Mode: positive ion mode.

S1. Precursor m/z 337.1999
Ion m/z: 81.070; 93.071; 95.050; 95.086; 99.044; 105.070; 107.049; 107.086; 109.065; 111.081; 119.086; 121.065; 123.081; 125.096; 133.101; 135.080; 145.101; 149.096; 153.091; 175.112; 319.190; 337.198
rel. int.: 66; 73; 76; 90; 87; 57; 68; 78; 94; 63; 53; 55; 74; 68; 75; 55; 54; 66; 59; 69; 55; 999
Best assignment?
No annotation. Observed at 3.3 min.

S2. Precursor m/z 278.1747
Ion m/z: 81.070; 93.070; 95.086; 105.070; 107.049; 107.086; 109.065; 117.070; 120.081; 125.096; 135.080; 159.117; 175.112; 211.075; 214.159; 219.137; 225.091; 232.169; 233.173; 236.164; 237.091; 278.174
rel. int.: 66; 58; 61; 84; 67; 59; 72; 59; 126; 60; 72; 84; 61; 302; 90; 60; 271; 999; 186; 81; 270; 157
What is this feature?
C16H24NO3+; most likely C16H23NO3 as [M+H]+. No structure assigned. Class: Carboxylic acids and derivatives. Observed at 3.1 min.
Fragment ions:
278.174 precursor
236.164 C14H22NO2+
232.169 C15H22NO+
219.137 C14H19O2+
214.159 C15H20N+
175.112 C12H15O+
159.117 C12H15+
135.080 C9H11O+
125.096 C8H13O+
120.081 C8H10N+
117.070 C9H9+
109.065 C7H9O+
107.086 C8H11+
107.049 C7H7O+
105.070 C8H9+
95.086 C7H11+
93.070 C7H9+
81.070 C6H9+

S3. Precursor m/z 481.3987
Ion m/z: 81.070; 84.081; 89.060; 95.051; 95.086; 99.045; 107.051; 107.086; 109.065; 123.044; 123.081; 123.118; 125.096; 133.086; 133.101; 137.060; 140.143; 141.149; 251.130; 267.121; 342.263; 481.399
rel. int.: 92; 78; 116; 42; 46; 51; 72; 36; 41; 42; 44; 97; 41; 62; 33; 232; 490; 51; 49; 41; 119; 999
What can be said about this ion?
C28H53N2O4+; most likely C28H52N2O4 as [M+H]+. No structure assigned. Observed at 3.3 min.
Chance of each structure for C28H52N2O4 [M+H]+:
Bis(2,2,6,6-tetramethyl-4-piperidyl)sebacate, CC1(C)CC(OC(=O)CCCCCCCCC(=O)OC2CC(C)(C)NC(C)(C)C2)CC(C)(C)N1: 0.16
CC1(C)CC(OC(=O)C(CCCCCCCC(=O)O)C2CC(C)(C)NC(C)(C)C2)CC(C)(C)N1: 0.04
bis(2,2,4,6-tetramethylpiperidin-4-yl) decanedioate, CC1CC(C)(OC(=O)CCCCCCCCC(=O)OC2(C)CC(C)NC(C)(C)C2)CC(C)(C)N1: 0.03
bis(2,2,6,6-tetramethylpiperidin-3-yl) decanedioate, CC1(C)CCC(OC(=O)CCCCCCCCC(=O)OC2CCC(C)(C)NC2(C)C)C(C)(C)N1: 0.03
none of these: 0.74
Fragment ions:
481.399 precursor
342.263 C19H36NO4+
140.143 C9H18N+
137.060 C8H9O2+
133.101 C10H13+
125.096 C8H13O+
123.081 C8H11O+
123.044 C7H7O2+
109.065 C7H9O+
107.086 C8H11+
99.045 C5H7O2+
95.086 C7H11+
84.081 C5H10N+
81.070 C6H9+

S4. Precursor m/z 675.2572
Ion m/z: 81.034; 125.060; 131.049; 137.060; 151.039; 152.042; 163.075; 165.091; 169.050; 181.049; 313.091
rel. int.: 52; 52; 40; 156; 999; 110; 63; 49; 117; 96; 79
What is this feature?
No confident match or formula. Observed at 3.3 min.

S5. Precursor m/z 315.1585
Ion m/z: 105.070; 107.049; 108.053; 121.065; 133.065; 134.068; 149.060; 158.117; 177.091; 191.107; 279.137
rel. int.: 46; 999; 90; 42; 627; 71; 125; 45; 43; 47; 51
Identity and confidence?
Formula C19H22O4, ion [M+H]+. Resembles Platyphyllonol (O=C(CCc1ccc(O)cc1)CC(O)CCc1ccc(O)cc1) but not peak for peak; possibly an isomer. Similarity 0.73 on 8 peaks. Observed at 3.0 min.
Fragment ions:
133.065 C9H9O+
121.065 C8H9O+
107.049 C7H7O+
105.070 C8H9+

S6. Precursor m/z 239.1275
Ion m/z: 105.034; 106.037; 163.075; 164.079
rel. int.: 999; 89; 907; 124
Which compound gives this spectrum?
C13H19O4+; most likely C13H18O4 as [M+H]+. No structure assigned. Observed at 3.6 min.
Fragment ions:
163.075 C10H11O2+
105.034 C7H5O+

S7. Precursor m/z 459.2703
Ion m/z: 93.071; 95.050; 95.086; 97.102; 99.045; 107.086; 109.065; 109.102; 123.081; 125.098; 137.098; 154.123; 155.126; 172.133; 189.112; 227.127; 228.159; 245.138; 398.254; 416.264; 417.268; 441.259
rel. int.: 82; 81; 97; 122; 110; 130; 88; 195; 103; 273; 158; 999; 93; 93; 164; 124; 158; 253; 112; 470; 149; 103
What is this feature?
C22H39N2O8+; most likely C22H38N2O8 as [M+H]+. No structure assigned. Observed at 3.5 min.
Fragment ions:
441.259 C22H37N2O7+
416.264 C21H38NO7+
398.254 C21H36NO6+
245.138 C12H21O5+
228.159 C12H22NO3+
227.127 C12H19O4+
189.112 C9H17O4+
172.133 C9H18NO2+
154.123 C9H16NO+
123.081 C8H11O+
109.102 C8H13+
109.065 C7H9O+
107.086 C8H11+
99.045 C5H7O2+
97.102 C7H13+
95.086 C7H11+
95.050 C6H7O+

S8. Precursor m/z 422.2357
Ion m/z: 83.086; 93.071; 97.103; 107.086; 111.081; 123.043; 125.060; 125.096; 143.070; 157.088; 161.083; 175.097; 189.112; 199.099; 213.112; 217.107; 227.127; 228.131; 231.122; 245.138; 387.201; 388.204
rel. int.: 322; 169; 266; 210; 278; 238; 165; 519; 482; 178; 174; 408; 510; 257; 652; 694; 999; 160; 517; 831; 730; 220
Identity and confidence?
The ion is C19H36NO9+. Observed at 3.6 min.
Fragment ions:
387.201 C19H31O8+
245.138 C12H21O5+
231.122 C11H19O5+
227.127 C12H19O4+
217.107 C10H17O5+
213.112 C11H17O4+
199.099 C13H13NO+•
189.112 C9H17O4+
175.097 C8H15O4+
161.083 C10H11NO+•
157.088 C11H11N+•
143.070 C7H11O3+
125.096 C8H13O+
125.060 C7H9O2+
123.043 C7H7O2+
111.081 C7H11O+
107.086 C8H11+
83.086 C6H11+

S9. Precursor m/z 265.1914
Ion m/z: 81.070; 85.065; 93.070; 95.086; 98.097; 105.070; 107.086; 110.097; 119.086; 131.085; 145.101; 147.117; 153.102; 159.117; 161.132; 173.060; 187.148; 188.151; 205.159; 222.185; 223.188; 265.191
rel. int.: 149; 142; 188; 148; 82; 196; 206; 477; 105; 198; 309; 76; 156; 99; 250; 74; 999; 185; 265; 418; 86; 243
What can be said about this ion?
Level 4: C15H25N2O2+. Observed at 3.6 min.
Fragment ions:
265.191 precursor
222.185 C14H24NO+
205.159 C14H21O+
187.148 C14H19+
161.132 C12H17+
159.117 C12H15+
153.102 C8H13N2O+
147.117 C11H15+
145.101 C11H13+
131.085 C10H11+
119.086 C9H11+
110.097 C7H12N+
107.086 C8H11+
105.070 C8H9+
98.097 C6H12N+
95.086 C7H11+
93.070 C7H9+
85.065 C5H9O+
81.070 C6H9+

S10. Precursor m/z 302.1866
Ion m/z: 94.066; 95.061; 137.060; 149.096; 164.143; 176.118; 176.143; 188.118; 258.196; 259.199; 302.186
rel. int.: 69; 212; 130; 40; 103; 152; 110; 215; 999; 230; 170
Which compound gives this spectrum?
Formula only (level 4): C17H23N3O2, [M+H]+. Observed at 3.3 min.
Fragment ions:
302.186 precursor
258.196 C16H24N3+
188.118 C11H14N3+
176.143 C12H18N+
176.118 C10H14N3+
164.143 C11H18N+
149.096 C10H13O+
137.060 C8H9O2+
95.061 C5H7N2+
94.066 C6H8N+

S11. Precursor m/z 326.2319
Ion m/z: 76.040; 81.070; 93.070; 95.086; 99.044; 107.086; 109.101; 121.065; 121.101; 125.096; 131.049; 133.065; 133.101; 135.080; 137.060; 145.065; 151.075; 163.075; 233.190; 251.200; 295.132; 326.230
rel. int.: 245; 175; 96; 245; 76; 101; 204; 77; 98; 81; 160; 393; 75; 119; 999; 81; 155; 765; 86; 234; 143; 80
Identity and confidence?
The ion is C18H32NO4+. Observed at 2.9 min.
Fragment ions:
326.230 precursor
251.200 C16H27O2+
233.190 C16H25O+
163.075 C10H11O2+
151.075 C9H11O2+
145.065 C10H9O+
137.060 C8H9O2+
135.080 C9H11O+
133.101 C10H13+
133.065 C9H9O+
131.049 C9H7O+
125.096 C8H13O+
121.101 C9H13+
121.065 C8H9O+
109.101 C8H13+
107.086 C8H11+
99.044 C5H7O2+
95.086 C7H11+
93.070 C7H9+
81.070 C6H9+

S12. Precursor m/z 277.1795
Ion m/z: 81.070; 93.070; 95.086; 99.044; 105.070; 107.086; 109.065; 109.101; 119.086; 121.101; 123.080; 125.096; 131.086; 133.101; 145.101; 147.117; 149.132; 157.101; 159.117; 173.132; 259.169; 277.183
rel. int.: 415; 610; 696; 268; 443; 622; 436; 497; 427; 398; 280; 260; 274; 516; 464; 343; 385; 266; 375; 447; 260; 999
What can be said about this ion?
Unknown. Observed at 3.5 min.

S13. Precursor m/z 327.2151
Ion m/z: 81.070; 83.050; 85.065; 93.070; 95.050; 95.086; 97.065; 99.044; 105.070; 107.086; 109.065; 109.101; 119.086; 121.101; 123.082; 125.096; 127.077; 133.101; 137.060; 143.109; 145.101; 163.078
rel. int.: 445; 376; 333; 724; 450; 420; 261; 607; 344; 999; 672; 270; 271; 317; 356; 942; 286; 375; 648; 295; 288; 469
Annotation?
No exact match. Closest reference: Sterebin A, CC(=O)C=CC1C(C)(O)C(O)C(O)C2C(C)(C)CCCC21C ([M+H]+ 311.2217), shifted by +15.9949 (+O). (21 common, 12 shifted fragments) Ion C18H31O5+, neutral C18H30O5. The scaffold is a hypothesis. Observed at 3.0 min.
Fragment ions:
145.101 C11H13+
137.060 C8H9O2+
133.101 C10H13+
125.096 C8H13O+
121.101 C9H13+
119.086 C9H11+
109.101 C8H13+
109.065 C7H9O+
107.086 C8H11+
105.070 C8H9+
99.044 C5H7O2+
97.065 C6H9O+
95.086 C7H11+
95.050 C6H7O+
93.070 C7H9+
85.065 C5H9O+
83.050 C5H7O+
81.070 C6H9+

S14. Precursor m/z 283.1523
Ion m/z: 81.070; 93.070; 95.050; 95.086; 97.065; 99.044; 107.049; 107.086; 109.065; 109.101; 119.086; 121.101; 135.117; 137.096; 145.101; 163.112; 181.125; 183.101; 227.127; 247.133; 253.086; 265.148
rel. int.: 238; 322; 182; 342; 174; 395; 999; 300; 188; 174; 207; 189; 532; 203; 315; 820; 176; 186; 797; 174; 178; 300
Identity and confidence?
C15H23O5+; most likely C15H22O5 as [M+H]+. No structure assigned. Observed at 3.2 min.
Fragment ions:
247.133 C15H19O3+
227.127 C12H19O4+
183.101 C10H15O3+
163.112 C11H15O+
145.101 C11H13+
137.096 C9H13O+
135.117 C10H15+
121.101 C9H13+
119.086 C9H11+
109.101 C8H13+
109.065 C7H9O+
107.086 C8H11+
107.049 C7H7O+
99.044 C5H7O2+
97.065 C6H9O+
95.086 C7H11+
95.050 C6H7O+
93.070 C7H9+
81.070 C6H9+

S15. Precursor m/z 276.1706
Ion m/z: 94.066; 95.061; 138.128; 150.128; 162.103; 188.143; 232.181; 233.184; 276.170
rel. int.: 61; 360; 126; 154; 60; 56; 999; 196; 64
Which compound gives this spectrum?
The ion is C15H22N3O2+. Observed at 3.0 min.
Chance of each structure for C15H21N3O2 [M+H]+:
CCCCCc1cccn1C(Cc1cnc[nH]1)C(=O)O (in silico): 0.12
none of these: 0.88
Fragment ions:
276.170 precursor
232.181 C14H22N3+
188.143 C13H18N+
162.103 C9H12N3+
150.128 C10H16N+
138.128 C9H16N+
95.061 C5H7N2+
94.066 C6H8N+

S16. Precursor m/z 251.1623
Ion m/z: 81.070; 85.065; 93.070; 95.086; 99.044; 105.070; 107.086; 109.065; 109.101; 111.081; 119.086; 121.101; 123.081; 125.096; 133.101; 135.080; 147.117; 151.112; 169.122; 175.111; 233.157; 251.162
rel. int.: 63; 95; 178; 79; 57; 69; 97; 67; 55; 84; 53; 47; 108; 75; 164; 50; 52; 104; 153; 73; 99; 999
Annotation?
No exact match. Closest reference: 5-hydroxyculmorin, CC1(C)C(O)CCC2(C)C3C(O)CC2(C)C(O)C31 ([M+H-2H2O]+ 219.1743), shifted by +31.9898 (+O2). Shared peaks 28, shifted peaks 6. Ion formula C15H23O3+. The link is tentative. Observed at 3.6 min.
Fragment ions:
251.162 precursor
169.122 C10H17O2+
147.117 C11H15+
135.080 C9H11O+
133.101 C10H13+
125.096 C8H13O+
123.081 C8H11O+
121.101 C9H13+
119.086 C9H11+
111.081 C7H11O+
109.101 C8H13+
109.065 C7H9O+
107.086 C8H11+
105.070 C8H9+
99.044 C5H7O2+
95.086 C7H11+
93.070 C7H9+
85.065 C5H9O+
81.070 C6H9+

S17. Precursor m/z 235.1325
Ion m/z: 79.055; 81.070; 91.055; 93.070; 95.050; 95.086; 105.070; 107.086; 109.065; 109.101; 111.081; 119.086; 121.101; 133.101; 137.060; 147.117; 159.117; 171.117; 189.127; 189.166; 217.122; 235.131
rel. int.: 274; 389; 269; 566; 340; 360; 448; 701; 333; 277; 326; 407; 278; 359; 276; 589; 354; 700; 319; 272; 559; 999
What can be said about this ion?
The ion is C14H19O3+. Observed at 3.5 min.
Fragment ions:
235.131 precursor
217.122 C14H17O2+
189.127 C13H17O+
171.117 C13H15+
159.117 C12H15+
147.117 C11H15+
137.060 C8H9O2+
133.101 C10H13+
121.101 C9H13+
119.086 C9H11+
111.081 C7H11O+
109.101 C8H13+
109.065 C7H9O+
107.086 C8H11+
105.070 C8H9+
95.086 C7H11+
95.050 C6H7O+
93.070 C7H9+
91.055 C7H7+
81.070 C6H9+
79.055 C6H7+

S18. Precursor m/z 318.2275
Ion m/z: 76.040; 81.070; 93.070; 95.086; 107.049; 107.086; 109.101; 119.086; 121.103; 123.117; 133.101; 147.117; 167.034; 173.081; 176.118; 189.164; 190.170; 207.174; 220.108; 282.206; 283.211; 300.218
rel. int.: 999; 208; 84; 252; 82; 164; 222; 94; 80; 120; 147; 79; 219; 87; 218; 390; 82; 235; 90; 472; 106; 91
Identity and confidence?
C16H32NO5+; most likely C16H31NO5 as [M+H]+. No structure assigned. Class: Carboxylic acids and derivatives. Observed at 2.9 min.
Fragment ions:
300.218 C16H30NO4+
282.206 C16H28NO3+
207.174 C14H23O+
189.164 C14H21+
173.081 C8H13O4+
147.117 C11H15+
133.101 C10H13+
123.117 C9H15+
119.086 C9H11+
109.101 C8H13+
107.086 C8H11+
107.049 C7H7O+
95.086 C7H11+
93.070 C7H9+
81.070 C6H9+
76.040 C2H6NO2+

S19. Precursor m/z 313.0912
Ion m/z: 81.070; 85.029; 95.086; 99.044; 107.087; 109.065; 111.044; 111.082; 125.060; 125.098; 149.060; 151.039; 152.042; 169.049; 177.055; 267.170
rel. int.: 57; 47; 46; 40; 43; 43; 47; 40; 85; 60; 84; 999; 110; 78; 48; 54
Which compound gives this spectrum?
The ion is C14H17O8+. Observed at 3.2 min.
Fragment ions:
177.055 C10H9O3+
169.049 C8H9O4+
151.039 C8H7O3+
149.060 C9H9O2+
125.060 C7H9O2+
111.044 C6H7O2+
109.065 C7H9O+
99.044 C5H7O2+
95.086 C7H11+
85.029 C4H5O2+
81.070 C6H9+

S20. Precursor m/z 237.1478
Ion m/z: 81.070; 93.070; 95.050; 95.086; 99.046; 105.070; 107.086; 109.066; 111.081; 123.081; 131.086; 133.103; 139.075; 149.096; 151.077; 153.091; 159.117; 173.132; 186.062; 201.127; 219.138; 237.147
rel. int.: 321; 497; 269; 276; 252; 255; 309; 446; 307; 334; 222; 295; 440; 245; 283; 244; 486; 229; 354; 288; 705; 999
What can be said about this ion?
The ion is best explained as C14H21O3+. Observed at 3.1 min.
Fragment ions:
237.147 precursor
219.138 C14H19O2+
201.127 C14H17O+
173.132 C13H17+
159.117 C12H15+
153.091 C9H13O2+
149.096 C10H13O+
139.075 C8H11O2+
131.086 C10H11+
123.081 C8H11O+
111.081 C7H11O+
107.086 C8H11+
105.070 C8H9+
95.086 C7H11+
95.050 C6H7O+
93.070 C7H9+
81.070 C6H9+

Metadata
Organism or sample type: Homo sapiens
Mass spectrometer: Q Exactive
Preparation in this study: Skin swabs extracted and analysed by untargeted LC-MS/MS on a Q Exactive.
Material: skin swab
Project: MS Person Group 2
MassIVE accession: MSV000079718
